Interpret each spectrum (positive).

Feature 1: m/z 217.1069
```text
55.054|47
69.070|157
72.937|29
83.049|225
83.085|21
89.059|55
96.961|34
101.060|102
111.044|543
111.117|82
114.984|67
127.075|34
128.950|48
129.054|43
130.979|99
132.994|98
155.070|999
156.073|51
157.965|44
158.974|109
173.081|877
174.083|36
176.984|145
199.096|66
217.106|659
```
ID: Ion formula C10H17O5+; adduct and structure open. It comes off at 0.7 min.
Peaks:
217.106: precursor
199.096: C10H15O4+ (loss of H2O)
173.081: C8H13O4+ (loss of C2H4O)
155.070: C8H11O3+ (loss of C2H6O2)
129.054: C6H9O3+ (loss of C4H8O2)
111.117: C8H15+
111.044: C6H7O2+
101.060: C5H9O2+
89.059: C4H9O2+
83.049: C5H7O+
69.070: C5H9+
55.054: C4H7+

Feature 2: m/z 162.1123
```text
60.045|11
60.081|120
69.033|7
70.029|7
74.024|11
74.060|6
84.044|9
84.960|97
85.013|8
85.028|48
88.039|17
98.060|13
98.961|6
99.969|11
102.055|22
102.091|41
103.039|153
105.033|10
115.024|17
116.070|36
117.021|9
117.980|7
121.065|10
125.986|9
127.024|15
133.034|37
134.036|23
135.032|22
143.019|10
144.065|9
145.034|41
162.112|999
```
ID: Ion formula C7H16NO3+; adduct and structure open. It comes off at 1.3 min.
Peaks:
162.112: precursor
116.070: C5H10NO2+ (loss of C2H6O)
103.039: C4H7O3+ (loss of C3H9N)
102.091: C5H12NO+ (loss of C2H4O2)
102.055: C4H8NO2+ (loss of C3H8O)
98.060: C5H8NO+ (loss of C2H8O2)
88.039: C3H6NO2+ (loss of C4H10O)
85.028: C4H5O2+ (loss of C3H11NO)
84.044: C4H6NO+ (loss of C3H10O2)
74.060: C3H8NO+ (loss of C4H8O2)
74.024: C2H4NO2+ (loss of C5H12O)
70.029: C3H4NO+ (loss of C4H12O2)
69.033: C4H5O+ (loss of C3H11NO2)
60.081: C3H10N+
60.045: C2H6NO+

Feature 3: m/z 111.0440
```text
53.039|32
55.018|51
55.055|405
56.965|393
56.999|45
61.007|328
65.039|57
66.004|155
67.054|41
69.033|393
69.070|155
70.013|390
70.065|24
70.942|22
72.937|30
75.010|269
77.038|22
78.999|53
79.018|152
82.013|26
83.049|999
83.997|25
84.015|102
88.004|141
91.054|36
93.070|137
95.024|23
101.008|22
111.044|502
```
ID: Ion formula C6H7O2+; adduct and structure open. It comes off at 1.4 min.
Peaks:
111.044: precursor
83.049: C5H7O+ (loss of CO)
79.018: C5H3O+ (loss of CH4O)
69.033: C4H5O+ (loss of C2H2O)
67.054: C5H7+ (loss of CO2)
65.039: C5H5+ (loss of CH2O2)
55.055: C4H7+ (loss of C2O2)
55.018: C3H3O+ (loss of C3H4O)

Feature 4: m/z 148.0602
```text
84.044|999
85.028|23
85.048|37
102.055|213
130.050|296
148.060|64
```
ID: Putatively glutamic acid (C5H9NO4, [M+H]+): C(N)(CCC(=O)O)C(=O)O. It comes off at 1.4 min.
Peaks:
148.060: precursor
130.050: C5H8NO3+ (loss of H2O)
102.055: C4H8NO2+ (loss of CH2O2)
85.028: C4H5O2+ (loss of CH5NO2)
84.044: C4H6NO+ (loss of CH2O2 + H2O)

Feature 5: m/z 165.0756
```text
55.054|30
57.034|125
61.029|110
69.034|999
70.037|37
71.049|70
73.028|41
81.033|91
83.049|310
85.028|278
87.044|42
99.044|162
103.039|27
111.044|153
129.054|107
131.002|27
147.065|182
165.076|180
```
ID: Ion formula C6H13O5+; adduct and structure open. Class: Organooxygen compounds. It comes off at 1.5 min.
Peaks:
165.076: precursor
147.065: C6H11O4+ (loss of H2O)
129.054: C6H9O3+ (loss of 2 H2O)
111.044: C6H7O2+ (loss of 3 H2O)
99.044: C5H7O2+ (loss of CH6O3)
87.044: C4H7O2+ (loss of C2H6O3)
85.028: C4H5O2+ (loss of C2H8O3)
83.049: C5H7O+ (loss of CH6O4)
81.033: C5H5O+ (loss of CH8O4)
73.028: C3H5O2+ (loss of C3H8O3)
71.049: C4H7O+ (loss of C2H6O4)
69.034: C4H5O+ (loss of C2H8O4)
61.029: C2H5O2+
57.034: C3H5O+

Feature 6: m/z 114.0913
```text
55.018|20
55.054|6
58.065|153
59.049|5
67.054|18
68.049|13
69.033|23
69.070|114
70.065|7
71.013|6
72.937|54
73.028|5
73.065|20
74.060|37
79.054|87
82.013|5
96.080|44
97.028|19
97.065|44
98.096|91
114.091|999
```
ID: Ion formula C6H12NO+; adduct and structure open. It comes off at 1.6 min.
Peaks:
114.091: precursor
97.065: C6H9O+ (loss of NH3)
96.080: C6H10N+ (loss of H2O)
79.054: C6H7+ (loss of H2O + NH3)
74.060: C3H8NO+ (loss of C3H4)
73.065: C4H9O+ (loss of C2H3N)
70.065: C4H8N+ (loss of C2H4O)
69.070: C5H9+ (loss of CH3NO)
69.033: C4H5O+ (loss of C2H7N)
68.049: C4H6N+ (loss of C2H6O)
67.054: C5H7+ (loss of CH5NO)
58.065: C3H8N+ (loss of C3H4O)
55.018: C3H3O+ (loss of C3H9N)

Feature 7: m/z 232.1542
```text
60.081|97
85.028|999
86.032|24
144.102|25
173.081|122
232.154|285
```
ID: CAR 4:0, C11H21NO4, [M+H]+ (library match). It comes off at 1.6 min.
Peaks:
232.154: precursor
173.081: C8H13O4+ (loss of C3H9N)
144.102: C7H14NO2+ (loss of C4H8O2)
85.028: C4H5O2+
60.081: C3H10N+

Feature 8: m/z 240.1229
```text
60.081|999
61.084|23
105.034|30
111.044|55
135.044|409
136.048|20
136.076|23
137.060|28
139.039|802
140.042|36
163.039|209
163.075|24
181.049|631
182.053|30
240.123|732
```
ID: Ion formula C12H18NO4+; adduct and structure open. It comes off at 1.7 min.
Peaks:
240.123: precursor
181.049: C9H9O4+ (loss of C3H9N)
163.039: C9H7O3+ (loss of C3H11NO)
139.039: C7H7O3+
135.044: C8H7O2+
111.044: C6H7O2+
60.081: C3H10N+
Possible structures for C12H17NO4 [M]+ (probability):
3-(3,4-dihydroxyphenyl)-2-(trimethylazaniumyl)propanoate, C[N+](C)(C)C(Cc1ccc(O)c(O)c1)C(=O)[O-] 0.40
not listed 0.60

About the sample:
Listed for the study as a whole: Bacteria, Fungi
Instrument: Q Exactive Plus
Study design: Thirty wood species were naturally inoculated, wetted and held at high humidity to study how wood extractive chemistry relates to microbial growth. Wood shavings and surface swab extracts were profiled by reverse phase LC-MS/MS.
Sample: extract: ethanol swab extract; method: reverse phase LC-MS/MS, Q Exactive Plus; material: surface swab extract (ethanol) of wetted wood coupon
Study: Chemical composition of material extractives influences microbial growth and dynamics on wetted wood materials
Keywords: metabolomics, built environment, wood
MassIVE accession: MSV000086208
